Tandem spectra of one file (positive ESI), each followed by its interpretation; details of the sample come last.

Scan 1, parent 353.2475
57.0706[999] [C4H9+] 61.0134[37] 223.1115[193] [C16H15O+] 226.0976[47] 241.1223[689] [C16H17O2+] 258.1317[44] 279.1748[199] [C20H23O+ (C4H10O lost)] 297.1850[312] [C20H25O2+ (C4H8 lost)] 303.3187[69] 353.2460[132] [C24H33O2+ (precursor)]
Assignment: Ion C24H33O2+, likely [M+H]+ of C24H32O2; structure open. Confidence 0.93. RT = 6.5 min.
Possible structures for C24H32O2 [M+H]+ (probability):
- CC(C)(C)C1=CC(=C2C=C(C(C)(C)C)C(=O)C(C(C)(C)C)=C2)C=CC1=O, p=34%
- other, p=66%

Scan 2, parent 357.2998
57.0706[192] [C4H9+] 71.0862[219] [C5H11+] 87.0446[155] [C4H7O2+] 115.0393[999] [C5H7O3+] 133.0494[82] [C5H9O4+]
Assignment: Ion C21H41O4+, likely [M+H]+ of C21H40O4; structure open. Likely class: Fatty Acyls. Confidence 0.99. RT = 6.5 min.
Possible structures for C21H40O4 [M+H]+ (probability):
- bis(2-ethylhexyl) pentanedioate, CCCCC(CC)COC(=O)CCCC(=O)OCC(CC)CCCC, p=14%
- bis(2-ethylhexyl) 2-methylbutanedioate, CCCCC(CC)COC(=O)CC(C)C(=O)OCC(CC)CCCC, p=3%
- other, p=83%

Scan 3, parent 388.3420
57.0705[247] [C4H9+] 71.0863[352] [C5H11+] 83.0499[62] [C5H7O+] 92.9087[47] 101.0601[505] [C5H9O2+] 111.0445[456] [C6H7O2+] 129.0548[999] [C6H9O3+] 147.0652[913] [C6H11O4+] 363.7155[45]
Assignment: [M+NH4]+ of C22H42O4: Di(2-ethylhexyl) adipate, CCCCC(CC)COC(=O)CCCCC(=O)OCC(CC)CCCC. Confidence 0.93. RT = 6.5 min.
Possible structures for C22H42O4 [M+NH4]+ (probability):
- Di(2-ethylhexyl) adipate, CCCCC(CC)COC(=O)CCCCC(=O)OCC(CC)CCCC, p=93%
- other, p=7%

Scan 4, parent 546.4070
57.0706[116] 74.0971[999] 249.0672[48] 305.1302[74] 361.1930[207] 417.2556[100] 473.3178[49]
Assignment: No annotation. RT = 6.5 min

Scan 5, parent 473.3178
57.0706[141] [C4H9+] 218.1617[154] 249.0675[380] [C13H14O3P+] 303.3176[23] 305.1302[531] [C17H22O3P+] 361.1928[999] [C21H30O3P+] 417.2561[180] [C25H38O3P+ (C4H8 lost)]
Assignment: Ion C29H46O3P+, likely [M+H]+ of C29H45O3P; structure open. Confidence 0.90. RT = 6.5 min.
Possible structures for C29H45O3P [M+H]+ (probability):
- CC(C)(C)c1ccc(OP(C)(=O)Oc2ccc(C(C)(C)C)cc2C(C)(C)C)c(C(C)(C)C)c1, p=25%
- bis(2,4-ditert-butylphenyl) methyl phosphite, COP(Oc1ccc(C(C)(C)C)cc1C(C)(C)C)Oc1ccc(C(C)(C)C)cc1C(C)(C)C, p=14%
- Cc1cc(C(C)(C)C)c(OP(O)Oc2ccc(C(C)(C)C)cc2C(C)(C)C)c(C(C)(C)C)c1, p=11%
- other, p=50%

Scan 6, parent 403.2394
57.0706[404] [C4H9+] 91.0546[24] 95.0495[104] 147.1169[28] 229.0024[28] 235.0518[999] [C12H12O3P+] 253.0739[31] 257.0327[27] 269.0681[27] 285.0646[38] 291.1143[739] [C16H20O3P+] 295.1202[49] 311.1152[52] 347.1768[447]
Assignment: Ion C24H36O3P+, likely [M+H]+ of C24H35O3P; structure open. Likely class: Benzene and substituted derivatives. Confidence 0.96. RT = 6.5 min.
Possible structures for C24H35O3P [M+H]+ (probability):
- CC(C)(C)c1ccc(OP(O)Oc2ccccc2C(C)(C)C)c(C(C)(C)C)c1, p=10%
- CC(C)(C)c1cc(C(C)(C)C)c(OP(O)Oc2ccccc2)c(C(C)(C)C)c1 (in silico), p=4%
- CC(C)(C)c1ccc(OP(O)Oc2ccc(C(C)(C)C)cc2C(C)(C)C)cc1, p=3%
- other, p=83%

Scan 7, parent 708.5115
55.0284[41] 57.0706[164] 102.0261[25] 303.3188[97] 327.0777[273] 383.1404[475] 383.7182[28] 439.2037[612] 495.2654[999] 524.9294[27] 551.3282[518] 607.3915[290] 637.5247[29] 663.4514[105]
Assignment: Unassigned. RT = 6.5 min

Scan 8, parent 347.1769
57.0706[418] [C4H9+] 91.0546[28] 95.0494[206] 141.0101[39] 159.0201[25] 235.0518[999] [C12H12O3P+] 235.0788[36] 291.1146[417] [C16H20O3P+ (C4H8 lost)] 347.1781[99] [C20H28O3P+ (precursor)]
Assignment: Ion C20H28O3P+, likely [M+H]+ of C20H27O3P; structure open. Likely class: Benzene and substituted derivatives. Confidence 0.98. RT = 6.6 min.
Possible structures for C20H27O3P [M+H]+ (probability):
- CC(C)(C)c1ccc(O[PH](=O)Oc2ccc(C(C)(C)C)cc2)cc1 (in silico), p=11%
- bis(4-butan-2-ylphenyl) hydrogen phosphite, CCC(C)c1ccc(OP(O)Oc2ccc(C(C)CC)cc2)cc1, p=6%
- bis(3-tert-butylphenyl) hydrogen phosphite, CC(C)(C)c1cccc(OP(O)Oc2cccc(C(C)(C)C)c2)c1, p=4%
- CC(C)(C)c1ccccc1O[PH](=O)Oc1ccccc1C(C)(C)C (in silico), p=3%
- (4-tert-butylphenoxy)-(4-tert-butylphenyl)phosphinic acid, CC(C)(C)c1ccc(OP(=O)(O)c2ccc(C(C)(C)C)cc2)cc1, p=3%
- other, p=73%

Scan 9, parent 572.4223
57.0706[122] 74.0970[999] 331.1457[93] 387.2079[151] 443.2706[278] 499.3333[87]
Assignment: No confident match or formula. RT = 6.6 min

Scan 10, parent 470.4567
57.0706[152] [C4H9+] 58.9907[50] 74.0970[999] [C4H12N+] 327.3974[55] 334.0464[45]
Assignment: The ion is C29H60NO3+. Confidence 0.97. RT = 6.6 min

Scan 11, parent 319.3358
55.0549[85] [C4H7+] 57.0705[78] [C4H9+] 67.0549[382] [C5H7+] 69.0704[158] [C5H9+] 71.0861[58] [C5H11+] 81.0705[999] [C6H9+] 83.0858[122] [C6H11+] 95.0860[690] [C7H11+] 97.1018[111] [C7H13+] 109.1015[297] [C8H13+] 122.0168[49] 123.1165[139] [C9H15+] 137.1325[65] [C10H17+] 319.3360[90] [C23H43+ (precursor)]
Assignment: The ion is C23H43+. Confidence 0.99. RT = 6.6 min

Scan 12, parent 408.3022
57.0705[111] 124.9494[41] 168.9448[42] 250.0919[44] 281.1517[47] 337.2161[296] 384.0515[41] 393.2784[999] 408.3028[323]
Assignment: No confident match or formula. RT = 6.7 min

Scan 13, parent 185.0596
67.9066[36] 117.9797[65] 129.0697[41] [C10H9+ (C2O2 lost)] 157.0645[142] [C11H9O+ (CO lost)] 185.0597[999] [C12H9O2+ (precursor)]
Assignment: Ion C12H9O2+, likely [M+H]+ of C12H8O2; structure open. Confidence 0.92. RT = 6.7 min.
Possible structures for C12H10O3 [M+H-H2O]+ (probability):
- 2-Naphthoxyacetic acid, O=C(O)COc1ccc2ccccc2c1, p=16%
- other, p=84%

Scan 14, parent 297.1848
57.0705[999] [C4H9+] 75.0892[37] 89.9837[41] 102.0130[33] 185.0599[159] [C12H9O2+] 206.1143[39] 241.1228[155] [C16H17O2+ (C4H8 lost)]
Assignment: Ion C20H25O2+, likely [M+H]+ of C20H24O2; structure open. Confidence 0.91. RT = 6.7 min

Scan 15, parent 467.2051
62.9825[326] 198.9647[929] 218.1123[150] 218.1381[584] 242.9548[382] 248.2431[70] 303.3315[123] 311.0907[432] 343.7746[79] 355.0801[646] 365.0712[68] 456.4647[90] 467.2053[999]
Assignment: Not annotated. RT = 7.8 min

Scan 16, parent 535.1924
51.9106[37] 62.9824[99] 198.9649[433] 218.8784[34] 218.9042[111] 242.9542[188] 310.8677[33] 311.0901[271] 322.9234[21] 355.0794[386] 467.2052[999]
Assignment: Unknown. RT = 8.2 min

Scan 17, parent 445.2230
57.0706[114] [C4H9+] 71.0861[131] [C5H11+] 123.0055[23] 202.9621[999] [C4H4NaO6S+] 220.9727[811] [C4H6NaO7S+] 235.1307[59] [C12H20NaO3+] 333.0981[35]
Assignment: [M+Na]+ of C20H38O7S: Docusate, CCCCC(CC)COC(=O)CC(C(=O)OCC(CC)CCCC)S(=O)(=O)O. Likely class: Fatty Acyls. Confidence 0.90. RT = 8.3 min.
Possible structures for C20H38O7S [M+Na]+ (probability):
- Docusate, CCCCC(CC)COC(=O)CC(C(=O)OCC(CC)CCCC)S(=O)(=O)O, p=90%
- other, p=10%

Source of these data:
Organisms in the study include: Botrytis cinerea, Bacillus subtilis
Acquired on: Q Exactive HF
Method: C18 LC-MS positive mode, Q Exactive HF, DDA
Dataset: Botrytis-Bacillus - Interaction
Keywords: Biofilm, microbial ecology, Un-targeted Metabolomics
